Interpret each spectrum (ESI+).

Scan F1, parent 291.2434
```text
101.059 = 0.03
107.074 = 0.08
120.081 = 0.25 <C8H10N+ (loss of C10H21NO)>
121.087 = 0.04
132.079 = 0.04
134.098 = 0.04 <C9H12N+ (loss of C9H19NO)>
163.134 = 0.07
168.875 = 0.03
176.143 = 0.11 <C12H18N+ (loss of C6H13NO)>
190.155 = 0.04
204.177 = 0.05 <C14H22N+ (loss of C4H9NO)>
246.222 = 0.15 <C17H28N+ (loss of CH3NO)>
274.217 = 0.91 <C18H28NO+ (loss of NH3)>
291.245 = 1.00 <C18H31N2O+ (precursor)>
```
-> C18H31N2O+; most likely C18H30N2O as [M+H]+. No structure assigned. Eluted at 3.4 min.

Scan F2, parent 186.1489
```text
41.043 = 0.07
55.057 = 0.23
56.944 = 0.08
65.040 = 0.07 <C5H5+ (loss of C5H15NO2)>
67.056 = 0.49 <C5H7+ (loss of C5H13NO2)>
79.056 = 0.33 <C6H7+ (loss of C4H13NO2)>
81.071 = 1.00 <C6H9+ (loss of C4H11NO2)>
84.960 = 0.81
85.066 = 0.09 <C5H9O+ (loss of C5H11NO)>
91.055 = 0.14 <C7H7+ (loss of C3H13NO2)>
97.968 = 0.11
109.102 = 0.08 <C8H13+ (loss of C2H7NO2)>
123.118 = 0.12 <C9H15+ (loss of CH5NO2)>
133.101 = 0.09 <C10H13+ (loss of 2 H2O + NH3)>
```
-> Ion formula C10H20NO2+; adduct and structure open. Eluted at 3.4 min.

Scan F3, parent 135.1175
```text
41.041 = 0.05
51.024 = 0.12 <C4H3+ (loss of C6H12)>
63.022 = 0.07 <C5H3+ (loss of C5H12)>
65.037 = 0.41
74.934 = 0.44
77.039 = 1.00 <C6H5+ (loss of C4H10)>
91.053 = 0.48 <C7H7+ (loss of C3H8)>
93.071 = 0.24 <C7H9+ (loss of C3H6)>
107.049 = 0.09
116.930 = 0.09
```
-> Ion formula C10H15+; adduct and structure open. Eluted at 3.7 min.

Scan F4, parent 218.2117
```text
41.045 = 0.03
70.065 = 0.14
88.075 = 0.11
102.093 = 0.03
106.088 = 0.16
114.987 = 0.05
173.094 = 0.07
200.200 = 0.20 <C12H26NO+ (loss of H2O)>
218.212 = 1.00 <C12H28NO2+ (precursor)>
```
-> Ion formula C12H28NO2+; adduct and structure open. Eluted at 3.7 min.

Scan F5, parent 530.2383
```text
143.087 = 0.10 <C11H11+>
157.101 = 0.13 <C12H13+>
168.095 = 0.08
183.116 = 0.37 <C14H15+>
193.101 = 0.12 <C15H13+>
201.128 = 0.08 <C14H17O+>
211.111 = 0.26 <C15H15O+>
229.122 = 1.00 <C15H17O2+>
247.133 = 0.15 <C15H19O3+>
267.087 = 0.15 <C13H15O6+>
413.177 = 0.08 <C27H25O4+ (loss of CH11NO5)>
495.200 = 0.36 <C28H31O8+ (loss of H2O + NH3)>
513.215 = 0.15 <C28H33O9+ (loss of NH3)>
530.236 = 0.42 <C28H36NO9+ (precursor)>
```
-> C28H36NO9+; most likely C28H32O9 as [M+NH4]+. No structure assigned. Eluted at 4.0 min.

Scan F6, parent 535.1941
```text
137.059 = 0.12 <C8H9O2+>
183.121 = 0.13
257.102 = 0.06
269.119 = 0.08 <C17H17O3+>
277.088 = 0.08
289.068 = 0.94
291.121 = 0.08
309.111 = 0.10
337.122 = 0.17 <C22H18NaO2+ (loss of C6H14O7)>
349.104 = 0.07 <C19H18NaO5+ (loss of C9H14O4)>
351.123 = 0.07
355.133 = 0.11 <C22H20NaO3+ (loss of C6H12O6)>
499.130 = 0.11
535.191 = 1.00 <C28H32NaO9+ (precursor)>
```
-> C28H32NaO9+; most likely C28H32O9 as [M+Na]+. No structure assigned. Another ion of the same compound would help confirm this. Eluted at 4.0 min.

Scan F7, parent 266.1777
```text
91.055 = 1.00 <C7H7+ (loss of C8H17NO3)>
105.070 = 0.69 <C8H9+ (loss of C7H15NO3)>
117.069 = 0.37 <C9H9+ (loss of C6H15NO3)>
119.085 = 0.86 <C9H11+ (loss of C6H13NO3)>
131.090 = 0.35
133.102 = 0.55 <C10H13+ (loss of C5H11NO3)>
143.082 = 0.52
145.102 = 0.48 <C11H13+ (loss of C4H11NO3)>
157.101 = 0.60 <C12H13+ (loss of C3H11NO3)>
165.069 = 0.60
185.134 = 0.61 <C14H17+ (loss of CH7NO3)>
220.055 = 0.46
224.086 = 0.38
231.136 = 0.47
```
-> Ion formula C15H24NO3+; adduct and structure open. Eluted at 4.3 min.

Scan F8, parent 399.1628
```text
155.088 = 0.04
183.120 = 0.07
195.066 = 0.02 <C10H11O4+>
195.126 = 0.10
209.068 = 0.08
209.083 = 0.09 <C11H13O4+ (loss of C6H15NaO5)>
213.070 = 0.18 <C17H9+ (loss of H19NaO9)>
295.113 = 0.28 <C13H20NaO6+ (loss of C4H8O3)>
299.108 = 0.15
321.094 = 0.06
321.118 = 0.03
399.163 = 1.00 <C17H28NaO9+ (precursor)>
```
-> C17H28NaO9+; most likely C17H28O9 as [M+Na]+. No structure assigned. Eluted at 4.3 min.
Chance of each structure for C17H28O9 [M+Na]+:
- COC(=O)CC(C)OC(=O)CC(C)OC(=O)CC(C)OC(=O)CC(C)O (in silico): 0.20
- other: 0.80

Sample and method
Source given for the study: unidentified soil organisms
Instrument: TripleTOF 5600
Sample: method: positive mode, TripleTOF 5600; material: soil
Project: Nitrogen deposition soil samples
